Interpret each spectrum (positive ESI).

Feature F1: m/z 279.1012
150.0587 100 C5H12NO2S+
133.0321 83 C5H9O2S+
104.0530 46 C4H10NS+
84.0446 38 C4H6NO+
210.0509 29
80.9481 25
56.0500 18 C3H6N+
211.0543 17
130.0502 11 C5H8NO3+
151.0613 10
149.0236 9
244.7799 7
174.9697 7
146.0731 7
122.0603 7 C7H8NO+
168.0657 6 C8H10NO3+
120.0811 6
152.0544 6
53.0539 5
104.1073 5
84.9758 5
69.9599 5
What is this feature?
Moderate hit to gamma-Glutamylmethionine, CSCCC(N=C(O)CCC(N)C(=O)O)C(=O)O; C10H18N2O5S as [M+H]+. The formula is firmer than the structure. Compound class: Carboxylic acids and derivatives. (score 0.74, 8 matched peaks). Eluted at 0.5 min.

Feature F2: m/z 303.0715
127.0393 100 C6H7O3+
202.1078 13
90.9768 10
173.0439 9 C7H9O5+
128.0426 8
286.0325 5
80.9481 4
85.0285 4 C4H5O2+
145.0497 4
182.9716 4
123.1172 3
113.0233 3
54.9727 3
Identity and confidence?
Ion C12H15O9+, likely [M+H]+ of C12H14O9; structure open. Estimated probability 0.94. Eluted at 0.5 min.

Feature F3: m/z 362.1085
169.0498 100 C8H9O4+
125.0602 27 C7H9O2+
151.0392 13 C8H7O3+
249.0612 12 C9H13O8+
111.0441 11 C6H7O2+
170.0531 9
90.9767 7
173.8154 5
258.1875 5
132.1236 5
263.8020 5
318.1230 4
59.9993 4
145.9427 4
134.0901 4
127.0054 4
Which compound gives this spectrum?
Ion C14H20NO10+, likely [M+NH4]+ of C14H16O10; structure open. Estimated probability 0.96. Eluted at 1.1 min.
Chance of each structure for C14H16O10 [M+NH4]+: Vanillic acid 4-O-glucuronide, COc1cc(C(=O)O)ccc1OC1OC(C(=O)O)C(O)C(O)C1O (0.08); Vanillic acid glucuronide, COc1cc(C(=O)OC2OC(C(=O)O)C(O)C(O)C2O)ccc1O (0.08); Isovanillic acid glucuronide, COc1ccc(C(=O)OC2OC(C(=O)O)C(O)C(O)C2O)cc1O (0.03); other (0.81)

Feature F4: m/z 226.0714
151.0393 100 C8H7O3+
90.9768 34
152.0425 12
163.9408 4
84.9599 3
162.0076 3
80.9481 2
What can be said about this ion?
The ion is C10H12NO5+. Likely class: Carboxylic acids and derivatives. Estimated probability 0.99. Eluted at 1.2 min.

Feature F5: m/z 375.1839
201.0471 100 C13H10Cl+ (piece *C(c1ccccc1)c1ccc(Cl)cc1)
203.0443 15
202.0505 14
166.0781 4
173.1288 2 C8H17N2O2+ (piece *N1CCN(CCOCCO)CC1)
Identity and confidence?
Neutral formula C21H27ClN2O2 ([M+H]+); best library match Hydroxyzine, SMILES OCCOCCN1CCN(C(c2ccccc2)c2ccc(Cl)cc2)CC1. Compound class: Benzenoids > Benzene and substituted derivatives. Eluted at 3.8 min.

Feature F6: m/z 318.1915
113.0599 100 C6H9O2+
55.0185 19 C3H3O+
80.9482 19
90.9768 8
64.9780 7
97.1016 6 C7H13+
284.1689 6
178.9199 6
98.0090 6
138.0453 5
174.2210 5
149.0489 4
What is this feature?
Ion C15H28NO6+, likely [M+NH4]+ of C15H24O6; structure open. Estimated probability 0.94. Eluted at 4.6 min.
Chance of each structure for C15H24O6 [M+NH4]+: 2-[2-(2-prop-2-enoyloxypropoxy)propoxy]propyl prop-2-enoate, C=CC(=O)OCC(C)OCC(C)OCC(C)OC(=O)C=C (0.40); C=CC(=O)OCC(C)OCC(C)OC(C)COC(=O)C=C (0.13); C=CC(=O)OC(C)COCC(C)OCC(C)OC(=O)C=C (0.08); C=CC(=O)OCC(C)OC(C)COCC(C)OC(=O)C=C (0.03); 3-[3-(3-prop-2-enoyloxypropoxy)propoxy]propyl prop-2-enoate, C=CC(=O)OCCCOCCCOCCCOC(=O)C=C (0.03); other (0.33)

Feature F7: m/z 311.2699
311.2701 100 C18H35N2O2+ precursor
95.0858 43 C7H11+
109.1014 42 C8H13+
221.2270 39 C16H29+
281.2591 38 C17H33N2O+
81.0702 37 C6H9+
197.1653 30 C11H21N2O+
123.1171 27 C9H15+
137.1329 21 C10H17+
91.8924 20
69.0703 15 C5H9+
90.9767 13
238.2527 12 C16H32N+
73.0400 11 C2H5N2O+
248.9006 11
225.1953 10
222.2296 9
83.0858 9 C6H11+
106.9507 9
182.1910 8 C12H24N+
192.9115 8
261.1644 8
What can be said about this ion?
The ion is C18H35N2O2+. Estimated probability 0.96. Eluted at 4.8 min.

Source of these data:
Organism: Homo sapiens
MS platform: Q Exactive
Material: serum
Dataset: U19 T1000 Serum Untargeted Metabolomics
